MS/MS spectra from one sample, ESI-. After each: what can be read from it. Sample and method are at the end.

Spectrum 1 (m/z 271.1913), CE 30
59.0140: 96.9 (C2H3O2-)
78.0873: 31.4
87.0089: 61.5 (C3H3O3- (C12H24O lost))
98.0637: 32.1
113.0616: 45.8 (C6H9O2- (C9H18O2 lost))
129.0557: 48.2 (C6H9O3- (C9H18O lost))
183.0999: 35.4
213.1481: 39.4
227.7402: 33.6
271.1910: 100.0 (precursor)
Result: Composition C15H27O4-; not identified further. It comes off at 842 s.

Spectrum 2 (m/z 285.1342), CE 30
59.0140: 100.0 (C2H3O2-)
87.0085: 40.1 (C3H3O3- (C11H18O3 lost))
124.8770: 32.1
267.1947: 44.0
Result: Composition C14H21O6-; not identified further. It comes off at 840 s.

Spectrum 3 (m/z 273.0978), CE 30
59.0139: 90.1 (C2H3O2-)
87.0087: 31.6 (C3H3O3- (C9H14O4 lost))
104.0143: 20.4
165.1590: 20.5
169.0870: 25.8 (C9H13O3- (C3H4O4 lost))
213.0766: 100.0 (C10H13O5- (C2H4O2 lost))
273.0980: 52.0 (precursor)
Result: Composition C12H17O7-; not identified further. It comes off at 840 s.

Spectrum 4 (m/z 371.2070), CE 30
59.0138: 100.0 (C2H3O2-)
87.0086: 56.1 (C3H3O3-)
113.0610: 27.3 (C6H9O2-)
169.9916: 28.8
Result: Composition C19H31O7-; not identified further. It comes off at 841 s.

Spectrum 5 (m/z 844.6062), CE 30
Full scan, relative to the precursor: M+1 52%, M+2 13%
168.0436: 5.9 (C4H11NO4P-)
224.0699: 4.3 (C7H15NO5P-)
267.2329: 90.2 (C17H31O2-)
268.2370: 7.4
279.2328: 33.1 (C18H31O2-)
281.2510: 9.5
283.2641: 14.7 (C18H35O2-)
295.2643: 100.0 (C19H35O2-)
295.3070: 4.2
296.2682: 6.3
492.3115: 4.1
520.3397: 5.1 (C26H51NO7P-)
770.5697: 46.3 (C43H81NO8P- (C3H6O2 lost))
771.5747: 7.6
Result: Lipid: PC 17:1_19:1 (C44H84NO8P, [M+CH3COO]-). It comes off at 840 s.

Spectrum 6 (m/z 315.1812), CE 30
59.0138: 100.0 (C2H3O2-)
73.0596: 9.7
87.0088: 27.2 (C3H3O3-)
257.9757: 10.1
274.8903: 11.3
315.1812: 23.8 (precursor)
Result: Composition C16H27O6-; not identified further. It comes off at 842 s.

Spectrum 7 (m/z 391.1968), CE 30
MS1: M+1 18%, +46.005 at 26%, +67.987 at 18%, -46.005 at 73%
57.0345: 22.7 (C3H5O-)
59.0139: 100.0 (C2H3O2-)
87.0085: 24.5 (C3H3O3-)
96.1308: 16.6
102.8512: 19.2
Result: Composition C18H31O9-; not identified further. It comes off at 843 s.

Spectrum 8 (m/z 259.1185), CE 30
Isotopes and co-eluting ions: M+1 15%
57.0348: 15.2 (C3H5O-)
59.0138: 43.2 (C2H3O2-)
59.0744: 12.9
73.0296: 17.0 (C3H5O2- (C9H14O4 lost))
87.0086: 100.0 (C3H3O3- (C9H16O3 lost))
99.0456: 13.0 (C5H7O2- (C7H12O4 lost))
111.0811: 11.7 (C7H11O- (C5H8O5 lost))
113.0614: 16.2 (C6H9O2- (C6H10O4 lost))
143.0718: 15.5 (C7H11O3- (C5H8O3 lost))
238.2298: 11.8
259.1194: 66.1 (precursor)
Result: Composition C12H19O6-; not identified further. It comes off at 840 s.

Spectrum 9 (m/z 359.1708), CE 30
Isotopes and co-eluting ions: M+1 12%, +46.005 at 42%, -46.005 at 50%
59.0139: 100.0 (C2H3O2-)
87.0092: 15.2 (C3H3O3-)
113.0614: 11.5 (C6H9O2-)
324.9677: 11.6
Result: Composition C17H27O8-; not identified further. It comes off at 843 s.

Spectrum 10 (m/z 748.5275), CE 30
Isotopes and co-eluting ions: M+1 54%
158.9762: 11.7
234.0919: 11.4 (C16H12NO-)
257.2281: 18.2 (C19H29-)
267.2339: 34.1 (C17H31O2-)
268.2380: 22.8
301.2168: 100.0 (C20H29O2-)
464.3160: 25.1 (C23H47NO6P-)
Result: Likely formula C43H76NO7P ([M-H]-, ion C43H75NO7P-). Likely class: Glycerophospholipids. It comes off at 842 s.

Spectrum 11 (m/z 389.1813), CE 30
59.0138: 100.0 (C2H3O2-)
87.0091: 6.9 (C3H3O3-)
99.0453: 5.4 (C5H7O2-)
161.8089: 3.9
218.2337: 4.1
292.0638: 4.1
Result: Composition C18H29O9-; not identified further. It comes off at 843 s.

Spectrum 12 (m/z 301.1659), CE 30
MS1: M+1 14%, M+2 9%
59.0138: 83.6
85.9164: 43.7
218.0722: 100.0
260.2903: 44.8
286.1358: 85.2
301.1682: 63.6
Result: Unassigned. It comes off at 841 s.

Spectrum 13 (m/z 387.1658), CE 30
59.0138: 100.0 (C2H3O2-)
87.0092: 23.6 (C3H3O3-)
99.0454: 21.5 (C5H7O2-)
143.0717: 20.8 (C7H11O3-)
Result: Composition C18H27O9-; not identified further. It comes off at 842 s.

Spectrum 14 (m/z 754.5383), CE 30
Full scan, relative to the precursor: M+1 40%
140.0122: 3.6
269.2487: 39.0 (C17H33O2-)
279.2338: 12.0 (C18H31O2-)
291.2325: 3.2
295.2648: 4.5 (C19H35O2-)
305.2486: 100.0 (C20H33O2-)
306.2524: 8.7
331.1058: 3.3
466.2893: 4.3
754.5359: 9.1 (precursor)
Result: PE 17:0_20:3, C42H78NO8P, [M-H]-; phosphatidylethanolamine by its class-specific fragments. It comes off at 843 s.

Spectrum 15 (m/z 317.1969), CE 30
57.0346: 24.6 (C3H5O-)
59.0138: 100.0 (C2H3O2-)
87.0089: 27.6 (C3H3O3-)
95.0500: 13.0 (C6H7O-)
97.0657: 13.3 (C6H9O-)
99.0449: 35.4 (C5H7O2-)
143.0720: 17.6 (C7H11O3- (C9H18O3 lost))
185.1061: 11.8
210.9763: 12.5
235.9729: 24.4
257.1389: 14.6 (C13H21O5- (C3H8O lost))
317.2003: 24.7 (precursor)
Result: Composition C16H29O6-; not identified further. It comes off at 842 s.

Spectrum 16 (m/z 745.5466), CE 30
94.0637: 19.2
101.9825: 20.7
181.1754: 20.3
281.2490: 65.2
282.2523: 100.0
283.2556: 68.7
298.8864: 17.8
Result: No annotation. It comes off at 842 s.

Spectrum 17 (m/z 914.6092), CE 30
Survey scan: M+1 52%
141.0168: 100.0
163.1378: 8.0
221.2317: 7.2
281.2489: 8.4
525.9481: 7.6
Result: No annotation. It comes off at 841 s.

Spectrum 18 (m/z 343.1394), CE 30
59.0138: 100.0 (C2H3O2-)
87.0090: 33.1 (C3H3O3-)
113.0613: 19.6 (C6H9O2-)
242.7849: 21.8
Result: Composition C16H23O8-; not identified further. It comes off at 839 s.

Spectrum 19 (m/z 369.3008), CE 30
53.0770: 22.5
57.0348: 24.7 (C3H5O-)
59.0139: 85.5 (C2H3O2-)
112.0978: 25.7
174.1940: 24.7
369.3013: 100.0 (precursor)
Result: Composition C22H41O4-; not identified further. It comes off at 842 s.

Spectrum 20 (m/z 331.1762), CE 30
59.0138: 100.0 (C2H3O2-)
87.0091: 10.7 (C3H3O3-)
113.0611: 9.6 (C6H9O2-)
143.0719: 7.6 (C7H11O3- (C9H16O4 lost))
148.0679: 6.2
158.1703: 6.1
219.0269: 6.8
271.1198: 11.5
293.0543: 6.3
331.1791: 10.8 (precursor)
Result: Composition C16H27O7-; not identified further. It comes off at 842 s.

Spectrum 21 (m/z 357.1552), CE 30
59.0139: 100.0 (C2H3O2-)
68.9208: 23.2
87.0087: 48.1 (C3H3O3-)
114.8948: 27.0
143.0713: 49.2 (C7H11O3-)
327.2527: 22.5
Result: Composition C17H25O8-; not identified further. It comes off at 840 s.

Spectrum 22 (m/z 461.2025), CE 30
59.0139: 100.0 (C2H3O2-)
97.0658: 19.5 (C6H9O-)
113.0609: 16.2 (C6H9O2-)
324.0768: 12.6
Result: Composition C21H33O11-; not identified further. It comes off at 839 s.

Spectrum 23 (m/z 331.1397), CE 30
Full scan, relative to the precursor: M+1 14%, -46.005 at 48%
59.0138: 100.0 (C2H3O2-)
87.0088: 10.1 (C3H3O3-)
96.0798: 5.9
139.0779: 6.4
183.2011: 5.6
228.2889: 6.6
271.1195: 17.2 (C13H19O6- (C2H4O2 lost))
Result: Composition C15H23O8-; not identified further. It comes off at 840 s.

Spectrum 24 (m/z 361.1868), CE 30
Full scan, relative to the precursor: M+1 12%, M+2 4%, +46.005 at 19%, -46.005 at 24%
59.0138: 77.6 (C2H3O2-)
71.9847: 3.3
87.0086: 4.5 (C3H3O3-)
123.0796: 3.3
301.1662: 100.0 (C15H25O6- (C2H4O2 lost))
346.1329: 3.1
Result: Composition C17H29O8-; not identified further. It comes off at 843 s.

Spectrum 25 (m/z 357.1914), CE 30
59.0139: 100.0 (C2H3O2-)
77.1122: 27.5
87.0091: 66.5 (C3H3O3-)
94.0551: 29.2
143.0719: 27.4 (C7H11O3-)
287.7991: 30.8
Result: Composition C18H29O7-; not identified further. It comes off at 841 s.

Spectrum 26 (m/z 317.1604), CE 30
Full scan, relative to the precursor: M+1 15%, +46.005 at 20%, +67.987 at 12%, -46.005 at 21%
57.0349: 22.5 (C3H5O-)
59.0138: 100.0 (C2H3O2-)
73.0294: 23.9 (C3H5O2-)
87.0088: 44.7 (C3H3O3-)
99.0449: 81.3 (C5H7O2-)
106.0110: 16.4
143.0716: 18.6 (C7H11O3- (C8H14O4 lost))
252.7161: 16.2
257.1401: 27.8 (C13H21O5- (C2H4O2 lost))
317.1591: 38.1 (precursor)
Result: Composition C15H25O7-; not identified further. It comes off at 843 s.

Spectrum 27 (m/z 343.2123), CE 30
59.0139: 100.0 (C2H3O2-)
71.9345: 27.9
87.0091: 34.2 (C3H3O3-)
160.8417: 28.1
Result: Composition C18H31O6-; not identified further. It comes off at 842 s.

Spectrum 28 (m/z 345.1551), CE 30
57.0345: 28.2 (C3H5O-)
59.0137: 100.0 (C2H3O2-)
62.0763: 16.9
67.0198: 16.7 (C4H3O-)
87.0091: 32.4 (C3H3O3-)
87.0451: 16.2 (C4H7O2-)
113.0610: 21.3 (C6H9O2-)
168.2200: 16.6
316.7341: 18.7
345.1550: 29.8 (precursor)
Result: Composition C16H25O8-; not identified further. It comes off at 840 s.

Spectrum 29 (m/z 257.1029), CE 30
69.9792: 31.4
87.0087: 83.5 (C3H3O3- (C9H14O3 lost))
153.0928: 62.5 (C9H13O2- (C3H4O4 lost))
213.1144: 49.0
257.1037: 100.0 (precursor)
Result: Composition C12H17O6-; not identified further. It comes off at 843 s.
Structure candidates for C12H18O6 [M-H]-, most likely first: 6-carboxyoxyoct-7-enyl ethenyl carbonate, C=COC(=O)OCCCCCC(C=C)OC(=O)O 9%; 2,7-diacetyloctanedioic acid, CC(=O)C(CCCCC(C(C)=O)C(=O)O)C(=O)O 4%; Hexylitaconic acid E, C=C(C(=O)O)C(CCCCCOC(C)=O)C(=O)O 4%; none of these 83%

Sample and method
Organism or sample type: Caenorhabditis elegans
MS platform: Thermo Orbitrap ID-X Tribrid
Preparation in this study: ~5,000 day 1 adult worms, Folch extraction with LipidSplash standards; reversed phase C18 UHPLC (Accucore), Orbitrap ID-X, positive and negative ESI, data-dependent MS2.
Run details: method: negative mode lipidomics, C18; time: day 1 adult; material: whole worms (day 1 adults); medium: NGM plates with OP50, 51 mM NaCl; genotype: osm-8(dr170) mutant
Project: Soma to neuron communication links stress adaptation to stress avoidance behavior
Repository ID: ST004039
